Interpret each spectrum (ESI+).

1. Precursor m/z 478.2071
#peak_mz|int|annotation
89.0602|132|C4H9O2+
91.0546|125|C7H7+
149.0232|470|C8H5O3+
163.0752|999|C10H11O2+
207.1014|87|C12H15O3+
237.0754|28|
Call: Best formula C24H28O9 as [M+NH4]+; not identified further. It comes off at 361 s.

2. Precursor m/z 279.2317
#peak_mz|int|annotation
79.0548|85|C6H7+
81.0704|999|C6H9+
83.0860|84|C6H11+
93.0703|122|C7H9+
95.0859|771|C7H11+
97.1016|87|C7H13+
107.0858|90|C8H11+
109.1014|691|C8H13+
121.1013|134|C9H13+
123.1169|401|C9H15+
133.1011|83|C10H13+
135.1168|118|C10H15+
137.1324|128|C10H17+
147.1165|82|C11H15+
175.1479|105|
243.2103|138|C18H27+ (2 H2O lost)
261.2211|117|C18H29O+ (H2O lost)
279.2314|452|precursor
Call: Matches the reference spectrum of FA 18:3: C18H30O2, ion [M+H]+. It comes off at 358 s.

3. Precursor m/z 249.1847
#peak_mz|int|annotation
79.0548|156|C6H7+
81.0704|325|C6H9+
91.0547|124|C7H7+
93.0703|154|C7H9+
95.0860|237|C7H11+
105.0701|120|C8H9+
107.0859|163|C8H11+
109.1015|346|C8H13+
119.0857|227|C9H11+
121.1013|179|C9H13+
123.1169|226|C9H15+
133.1012|358|C10H13+
135.1168|164|C10H15+
147.1168|174|C11H15+
149.1323|113|C11H17+
189.1637|999|C14H21+ (C2H4O2 lost)
231.1743|201|C16H23O+ (H2O lost)
249.1846|653|precursor
Call: Composition C16H25O2+; not identified further. (p = 1.00). It comes off at 352 s.

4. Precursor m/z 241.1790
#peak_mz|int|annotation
79.0547|225|C6H7+
81.0703|768|C6H9+
93.0702|407|C7H9+
95.0858|806|C7H11+
105.0701|154|C8H9+
107.0857|396|C8H11+
109.1013|562|C8H13+
121.1012|416|C9H13+
131.0854|343|C10H11+
135.0803|143|
145.1009|416|C11H13+ (C3H12O3 lost)
147.1166|207|C11H15+ (C3H10O3 lost)
149.0958|211|
161.1322|216|C12H17+ (C2H8O3 lost)
163.1478|523|C12H19+ (C2H6O3 lost)
187.1478|999|C14H19+ (3 H2O lost)
205.1584|337|C14H21O+ (2 H2O lost)
223.1688|277|C14H23O2+ (H2O lost)
Call: Composition C14H25O3+; not identified further. (p = 1.00). It comes off at 348 s.

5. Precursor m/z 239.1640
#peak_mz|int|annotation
81.0704|115|C6H9+
83.0497|118|C5H7O+
91.0547|399|C7H7+
93.0703|399|C7H9+
105.0702|160|C8H9+
107.0858|159|C8H11+
117.0700|158|C9H9+
119.0857|135|C9H11+
123.0805|999|C8H11O+
133.1012|457|C10H13+
135.0804|460|C9H11O+
137.0960|304|C9H13O+
149.0959|135|C10H13O+ (C4H10O2 lost)
151.1116|311|C10H15O+ (C4H8O2 lost)
161.1323|152|C12H17+ (C2H6O3 lost)
185.1323|174|C14H17+ (3 H2O lost)
203.1429|253|C14H19O+ (2 H2O lost)
221.1534|338|C14H21O2+ (H2O lost)
Call: Composition C14H23O3+; not identified further. (p = 1.00). It comes off at 368 s.

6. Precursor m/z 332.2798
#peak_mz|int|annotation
81.0703|565|C6H9+
93.0702|90|C7H9+
95.0858|548|C7H11+
97.1014|94|C7H13+
107.0857|84|C8H11+
109.1013|486|C8H13+
121.1012|138|C9H13+
123.1168|324|C9H15+
133.1010|92|C10H13+
135.1166|139|C10H15+
137.1322|129|C10H17+
147.1166|93|C11H15+
161.1322|92|C12H17+
173.1322|87|C13H17+
175.1478|130|C13H19+
243.2103|226|C18H27+ (H11NO4 lost)
261.2209|184|C18H29O+ (H9NO3 lost)
279.2313|999|C18H31O2+ (2 H2O + NH3 lost)
Call: C18H38NO4+; most likely C18H34O4 as [M+NH4]+. No structure assigned. (p = 0.94). It comes off at 356 s.

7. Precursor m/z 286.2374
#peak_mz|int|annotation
81.0705|394|C6H9+
93.0703|190|C7H9+
95.0860|416|C7H11+
107.0859|175|C8H11+
109.1015|431|C8H13+
121.1014|235|C9H13+
123.1168|146|C9H15+
131.0856|178|C10H11+
133.1012|193|C10H13+
134.1048|155|
145.1010|176|C11H13+
163.1479|278|
187.1482|999|C14H19+ (C2H13NO3 lost)
190.1672|658|
205.1587|720|C14H21O+ (C2H11NO2 lost)
223.1693|871|C14H23O2+ (C2H9NO lost)
245.1289|214|
250.1881|213|
Call: C16H32NO3+; most likely C16H28O3 as [M+NH4]+. No structure assigned. (p = 0.98). It comes off at 351 s.

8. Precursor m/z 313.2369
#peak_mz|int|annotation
79.0548|157|C6H7+
81.0704|520|C6H9+
83.0860|158|C6H11+
93.0703|273|C7H9+
95.0859|418|C7H11+
107.0858|267|C8H11+
109.1014|198|C8H13+
119.0856|143|C9H11+
121.1013|525|C9H13+
123.1169|150|C9H15+
135.1167|344|C10H15+
147.1167|184|C11H15+
149.1324|385|C11H17+
161.1323|147|C12H17+
241.1948|155|C18H25+ (H8O4 lost)
259.2054|273|C18H27O+ (3 H2O lost)
277.2158|999|C18H29O2+ (2 H2O lost)
295.2263|179|C18H31O3+ (H2O lost)
Call: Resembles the [M+H-H2O]+ spectrum of FA 18:2;O3 (m/z 311.2217); the precursor differs by +H2. That gives C18H33O4+. Probably two more hydrogens (a reduced form); the site is not known. The link is tentative. It comes off at 366 s.

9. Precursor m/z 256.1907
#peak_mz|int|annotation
91.0546|185|C7H7+
93.0702|162|C7H9+
105.0701|82|C8H9+
111.0442|100|C6H7O2+
117.0699|99|C9H9+
119.0856|75|C9H11+
123.0804|754|C8H11O+
129.0546|81|C6H9O3+
133.1011|372|C10H13+
135.0803|275|C9H11O+
137.0959|239|C9H13O+
151.1115|321|C10H15O+
161.1322|103|C12H17+ (C2H9NO3 lost)
175.1479|87|C13H19+ (CH7NO3 lost)
185.1322|148|C14H17+ (H9NO3 lost)
203.1428|313|C14H19O+ (2 H2O + NH3 lost)
221.1532|999|C14H21O2+ (H2O + NH3 lost)
239.1637|211|C14H23O3+ (NH3 lost)
Call: Composition C14H26NO3+; not identified further. (p = 1.00). It comes off at 368 s.

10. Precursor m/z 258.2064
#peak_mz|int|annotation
79.0547|133|C6H7+
81.0703|247|C6H9+
93.0702|225|C7H9+
95.0858|328|C7H11+
107.0857|203|C8H11+
109.1013|372|C8H13+
119.0856|272|C9H11+
121.1012|316|C9H13+
123.1168|109|C9H15+
131.0854|145|C10H11+
135.1166|160|C10H15+
139.1115|149|C9H15O+
145.1009|146|C11H13+
149.0959|122|
163.1478|292|C12H19+ (C2H9NO3 lost)
187.1478|620|C14H19+ (H9NO3 lost)
205.1584|586|C14H21O+ (2 H2O + NH3 lost)
223.1689|999|C14H23O2+ (H2O + NH3 lost)
Call: C14H28NO3+; most likely C14H24O3 as [M+NH4]+. No structure assigned. (p = 0.92). It comes off at 358 s.

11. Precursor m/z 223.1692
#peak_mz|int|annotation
79.0548|290|C6H7+
81.0704|815|C6H9+
93.0703|531|C7H9+
95.0859|993|C7H11+
107.0858|578|C8H11+
109.1014|999|C8H13+
119.0857|336|C9H11+
121.1013|773|C9H13+
123.1169|223|C9H15+
131.0855|283|
135.0804|179|C9H11O+ (C5H12O lost)
135.1167|218|C10H15+ (C4H8O2 lost)
145.1011|261|C11H13+ (C3H10O2 lost)
149.0960|312|C10H13O+ (C4H10O lost)
163.1479|596|C12H19+ (C2H4O2 lost)
187.1479|652|C14H19+ (2 H2O lost)
205.1585|566|C14H21O+ (H2O lost)
223.1690|690|precursor
Call: Composition C14H23O2+; not identified further. (p = 1.00) Possibly an in-source product of scan 10. It comes off at 359 s.

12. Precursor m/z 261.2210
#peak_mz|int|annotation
81.0704|193|C6H9+
87.0446|462|
88.0762|204|
93.0703|164|C7H9+
95.0859|193|C7H11+
107.0858|146|C8H11+
121.1013|330|C9H13+
133.1012|131|C10H13+
135.1168|275|C10H15+
145.1011|126|C11H13+
147.1167|180|C11H15+
149.1324|153|C11H17+
161.1324|183|C12H17+
163.1480|173|C12H19+ (C6H10O lost)
173.1323|130|C13H17+ (C5H12O lost)
231.2085|196|
243.2105|686|C18H27+ (H2O lost)
261.2210|999|precursor
Call: Composition C18H29O+; not identified further. (p = 1.00). It comes off at 349 s.

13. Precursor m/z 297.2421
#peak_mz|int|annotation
81.0704|999|C6H9+
83.0860|159|C6H11+
93.0703|243|C7H9+
95.0859|960|C7H11+
97.1015|182|C7H13+
107.0858|194|C8H11+
109.1014|761|C8H13+
121.1012|297|C9H13+
123.1169|453|C9H15+
133.1011|185|C10H13+
135.1167|271|C10H15+
137.1323|146|C10H17+
147.1166|147|C11H15+
161.1323|173|C12H17+
175.1479|355|
243.2103|319|C18H27+ (3 H2O lost)
261.2209|229|C18H29O+ (2 H2O lost)
279.2314|688|C18H31O2+ (H2O lost)
Call: Composition C18H33O3+; not identified further. (p = 1.00). It comes off at 358 s.

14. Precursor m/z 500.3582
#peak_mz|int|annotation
101.0600|37|
107.0858|33|
159.1167|43|C12H15+
199.1481|39|
209.1325|88|C16H17+
211.1478|54|C16H19+
213.1637|60|C16H21+
223.1480|27|
225.1638|36|
227.1431|64|C16H19O+
227.1785|41|C17H23+
295.2051|29|
319.2416|220|
337.2522|364|C24H33O+
355.2626|33|
429.2997|999|C27H41O4+ (H9NO3 lost)
447.3101|568|C27H43O5+ (2 H2O + NH3 lost)
465.3208|36|
Call: C27H50NO7+; most likely C27H46O7 as [M+NH4]+. No structure assigned. (p = 0.95). It comes off at 341 s.
Candidates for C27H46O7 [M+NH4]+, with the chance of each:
- CC(CCC(=O)OCC(O)CO)C1CCC2C3C(O)CC4CC(O)CCC4(C)C3CC(O)C12C (in silico) 9%
- CC(CCC(=O)OC(CO)CO)C1CCC2C3C(O)CC4CC(O)CCC4(C)C3CC(O)C12C (in silico) 3%
- not listed 88%

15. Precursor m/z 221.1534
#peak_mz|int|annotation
79.0548|259|C6H7+
91.0547|423|C7H7+
93.0703|295|C7H9+
105.0702|390|C8H9+
117.0701|492|C9H9+
119.0857|545|C9H11+
121.0650|717|C8H9O+
123.0806|357|C8H11O+ (C6H10O lost)
131.0856|256|C10H11+ (C4H10O2 lost)
133.1012|657|C10H13+ (C4H8O2 lost)
135.0805|903|C9H11O+ (C5H10O lost)
137.0961|852|C9H13O+ (C5H8O lost)
149.0960|245|C10H13O+ (C4H8O lost)
151.1117|347|C10H15O+ (C4H6O lost)
161.1324|999|C12H17+ (C2H4O2 lost)
185.1324|488|C14H17+ (2 H2O lost)
203.1429|640|C14H19O+ (H2O lost)
221.1534|784|precursor
Call: Composition C14H21O2+; not identified further. (p = 1.00) Co-elutes with scan 9, which gives this ion as a fragment: possibly formed in the source. It comes off at 368 s.

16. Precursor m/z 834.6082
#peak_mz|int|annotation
89.0602|42|
149.0232|97|C8H5O3+
150.0266|32|
159.1168|22|
193.0494|47|C10H9O4+
194.0530|24|
213.1636|30|
245.1534|38|
319.2414|44|C24H31+
337.2521|63|C24H33O+
355.2627|999|C24H35O2+
373.2732|573|C24H37O3+
391.2834|38|
426.3209|138|C24H44NO5+
Call: Composition C48H84NO10+; not identified further. (p = 0.95). It comes off at 364 s.

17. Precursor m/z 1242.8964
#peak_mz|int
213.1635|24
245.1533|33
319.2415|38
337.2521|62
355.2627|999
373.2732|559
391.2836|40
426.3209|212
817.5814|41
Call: Not annotated. It comes off at 359 s.

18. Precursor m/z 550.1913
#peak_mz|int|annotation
87.0445|999|C4H7O2+
89.0602|90|C4H9O2+
131.0703|181|C6H11O3+
149.0232|269|C8H5O3+
193.0495|548|C10H9O4+
237.0754|63|C12H13O5+
279.0860|46|C14H15O6+
323.1121|86|C16H19O7+
Call: C26H32NO12+; most likely C26H28O12 as [M+NH4]+. No structure assigned. Class: Carboxylic acids and derivatives. (p = 1.00). It comes off at 355 s.
Candidates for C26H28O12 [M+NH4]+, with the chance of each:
- CC(=O)OCCOCCOC(=O)c1ccccc1C(=O)OCCOCCOC(=O)c1ccccc1C(=O)O (in silico) 17%
- not listed 83%

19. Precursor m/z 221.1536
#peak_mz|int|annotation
79.0547|116|C6H7+
81.0704|117|C6H9+
91.0546|149|C7H7+
93.0703|173|C7H9+
105.0701|263|C8H9+
107.0858|173|C8H11+
119.0857|336|C9H11+
121.0649|159|C8H9O+
131.0855|139|C10H11+ (C4H10O2 lost)
133.1011|165|C10H13+ (C4H8O2 lost)
147.1166|122|C11H15+ (C3H6O2 lost)
149.0959|245|C10H13O+ (C4H8O lost)
159.1167|161|C12H15+ (C2H6O2 lost)
161.1323|999|C12H17+ (C2H4O2 lost)
175.1479|133|C13H19+ (CH2O2 lost)
185.1323|302|C14H17+ (2 H2O lost)
203.1429|435|C14H19O+ (H2O lost)
221.1534|655|precursor
Call: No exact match. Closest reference: Walleminone, C=C1CC(O)C(O)C(C)C(=O)CC2C1CC2(C)C ([M+H-H2O]+ 235.1693), shifted by -14.0157 (-CH2). Ion formula C14H21O2+. The link is tentative. It comes off at 340 s.

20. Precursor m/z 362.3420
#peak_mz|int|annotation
121.0649|47|C8H9O+
128.1434|28|
130.1590|999|C8H20N+
135.0803|51|C9H11O+
149.0959|231|C10H13O+
163.1115|227|C11H15O+
177.1272|92|C12H17O+
233.1897|382|C16H25O+
362.3412|816|precursor
Call: C24H44NO+; most likely C24H43NO as [M+H]+. No structure assigned. (p = 0.87). It comes off at 370 s.

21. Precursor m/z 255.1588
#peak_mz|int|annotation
81.0704|442|C6H9+
93.0703|188|C7H9+
95.0859|453|C7H11+
107.0494|210|C7H7O+
107.0858|161|C8H11+
121.0649|445|C8H9O+
131.0855|209|C10H11+
133.0648|153|C9H9O+
135.0804|319|C9H11O+
149.1324|152|C11H17+
159.1167|198|C12H15+ (C2H8O4 lost)
173.1324|516|C13H17+ (CH6O4 lost)
183.1167|251|C14H15+ (H8O4 lost)
191.1429|599|C13H19O+ (CH2O2 + H2O lost)
201.1272|501|C14H17O+ (3 H2O lost)
209.1534|322|C13H21O2+ (CH2O2 lost)
219.1377|999|C14H19O2+ (2 H2O lost)
255.1589|188|precursor
Call: Composition C14H23O4+; not identified further. (p = 1.00). It comes off at 349 s.

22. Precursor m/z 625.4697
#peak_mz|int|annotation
81.0704|166|C6H9+
93.0703|121|C7H9+
95.0859|187|C7H11+
107.0858|133|C8H11+
121.1013|211|C9H13+
133.1011|104|C10H13+
135.1168|238|C10H15+
147.1168|105|C11H15+
149.1324|205|C11H17+
161.0959|134|C11H13O+
167.1065|102|C10H15O2+
175.1116|125|C12H15O+
187.1480|167|C14H19+
241.1947|141|C18H25+
259.2054|207|C18H27O+
277.2159|999|C18H29O2+
392.2795|108|
436.3055|178|
Call: Composition C36H65O8+; not identified further. (p = 0.99). It comes off at 345 s.

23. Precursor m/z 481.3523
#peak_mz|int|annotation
81.0704|172|C6H9+
93.0703|111|C7H9+
95.0860|221|C7H11+
107.0859|120|C8H11+
109.1015|225|C8H13+
119.0857|165|C9H11+
121.1013|203|C9H13+
131.0856|94|C10H11+
133.1012|76|C10H13+
135.1168|94|C10H15+
139.1117|95|C9H15O+
145.1011|104|C11H13+
149.0961|77|C10H13O+
163.1480|187|C12H19+
187.1481|536|C14H19+
205.1586|515|C14H21O+
223.1691|999|C14H23O2+
241.1795|95|C14H25O3+
Call: Composition C28H49O6+; not identified further. (p = 1.00). It comes off at 357 s.

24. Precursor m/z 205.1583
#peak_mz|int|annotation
81.0704|57|C6H9+
87.0445|43|
91.0546|50|C7H7+
93.0703|57|C7H9+
95.0859|67|C7H11+
105.0701|96|C8H9+
107.0858|60|C8H11+ (C6H10O lost)
117.0700|46|C9H9+ (C5H12O lost)
119.0856|77|C9H11+ (C5H10O lost)
121.1012|92|C9H13+ (C5H8O lost)
131.0855|210|C10H11+ (C4H10O lost)
133.1011|114|C10H13+ (C4H8O lost)
145.1010|294|C11H13+ (C3H8O lost)
147.1167|89|C11H15+ (C3H6O lost)
159.1167|120|C12H15+ (C2H6O lost)
161.1323|276|C12H17+ (C2H4O lost)
187.1479|999|C14H19+ (H2O lost)
205.1585|695|precursor
Call: Composition C14H21O+; not identified further. (p = 1.00). It comes off at 349 s.

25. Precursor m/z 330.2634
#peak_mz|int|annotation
81.0703|141|C6H9+
93.0702|140|C7H9+
95.0858|148|C7H11+
107.0857|131|C8H11+
109.1013|105|C8H13+
121.1012|255|C9H13+
135.1166|190|C10H15+
139.1115|89|C9H15O+
147.1166|82|C11H15+
149.1322|147|C11H17+
161.1322|86|C12H17+
167.1064|178|C10H15O2+
173.1322|265|C13H17+
187.1478|128|
241.1946|157|C18H25+ (H11NO4 lost)
259.2051|236|C18H27O+ (H9NO3 lost)
277.2156|999|C18H29O2+ (2 H2O + NH3 lost)
295.2261|96|C18H31O3+ (H2O + NH3 lost)
Call: C18H36NO4+; most likely C18H32O4 as [M+NH4]+. No structure assigned. (p = 0.90). It comes off at 364 s.

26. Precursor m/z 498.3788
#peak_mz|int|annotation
81.0704|78|C6H9+
93.0703|57|C7H9+
95.0859|110|C7H11+
107.0858|60|C8H11+
109.1014|132|C8H13+
119.0857|101|C9H11+
121.1013|95|C9H13+
131.0855|48|C10H11+
133.1012|47|C10H13+
135.1168|69|C10H15+
139.1117|61|C9H15O+
149.0960|47|C10H13O+
163.1479|112|C12H19+
177.1636|56|C13H21+
187.1480|321|C14H19+
205.1586|392|C14H21O+
223.1690|999|C14H23O2+
241.1795|297|C14H25O3+
Call: Ion formula probably C28H52NO6+. (p = 0.78). It comes off at 356 s.

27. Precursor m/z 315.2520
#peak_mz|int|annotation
81.0704|999|C6H9+
83.0860|139|C6H11+
93.0703|170|C7H9+
95.0859|960|C7H11+
97.1016|161|C7H13+
107.0858|150|C8H11+
109.1014|745|C8H13+
121.1013|228|C9H13+
123.1169|517|C9H15+
133.1012|161|C10H13+
135.1168|206|C10H15+
137.1324|193|C10H17+
147.1168|152|C11H15+
161.1324|151|C12H17+
175.1480|208|
243.2105|278|C18H27+ (H8O4 lost)
261.2211|203|C18H29O+ (3 H2O lost)
279.2315|808|C18H31O2+ (2 H2O lost)
Call: C18H35O4+; most likely C18H34O4 as [M+H]+. No structure assigned. (p = 0.81). It comes off at 357 s.
Candidates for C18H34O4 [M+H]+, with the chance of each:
- 18-hydroxy-(9,10)-epoxy-octadecanoate, O=C(O)CCCCCCCC1OC1CCCCCCCCO 10%
- not listed 90%

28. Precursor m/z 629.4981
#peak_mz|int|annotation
81.0704|316|C6H9+
83.0860|57|C6H11+
95.0859|421|C7H11+
97.1016|73|C7H13+
107.0858|53|C8H11+
109.1015|338|C8H13+
121.1013|92|C9H13+
123.1169|177|C9H15+
135.1168|85|C10H15+
137.1324|84|C10H17+
147.1167|84|C11H15+
161.1323|80|C12H17+
165.1273|78|C11H17O+
179.1430|57|C12H19O+
243.2105|132|C18H27+
261.2211|162|C18H29O+
279.2316|999|C18H31O2+
297.2420|57|C18H33O3+
Call: Composition C36H69O8+; not identified further. (p = 0.96). It comes off at 351 s.

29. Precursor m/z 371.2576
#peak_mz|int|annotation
81.0704|57|C6H9+
93.0704|69|C7H9+
95.0860|89|C7H11+
107.0858|60|C8H11+
145.1010|60|C11H13+
157.1010|67|C12H13+
159.1167|77|C12H15+
197.1323|122|C15H17+
199.1478|52|C15H19+
209.1328|80|C16H17+
211.1477|82|C16H19+
225.1632|64|C17H21+
227.1430|96|C16H19O+
311.2005|52|C21H27O2+ (C3H8O lost)
317.2261|152|C24H29+ (3 H2O lost)
335.2365|571|C24H31O+ (2 H2O lost)
353.2470|999|C24H33O2+ (H2O lost)
371.2582|668|precursor
Call: Composition C24H35O3+; not identified further. (p = 1.00). It comes off at 340 s.

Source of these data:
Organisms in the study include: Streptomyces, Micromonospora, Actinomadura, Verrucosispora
Acquired on: Q Exactive
Study design: Marine actinomycete strains isolated from sediments were cultured under identical conditions and their ethyl acetate crude extracts profiled by untargeted LC-MS/MS. The study compares metabolite profiles across strains and genera to assess the influence of taxonomy.
Material: bacterial culture crude extract
Time: 7 days
Strain: PTE-013
Method: Q Exactive, C18, positive mode
Medium: medium A1
Extract: ethyl acetate
Project: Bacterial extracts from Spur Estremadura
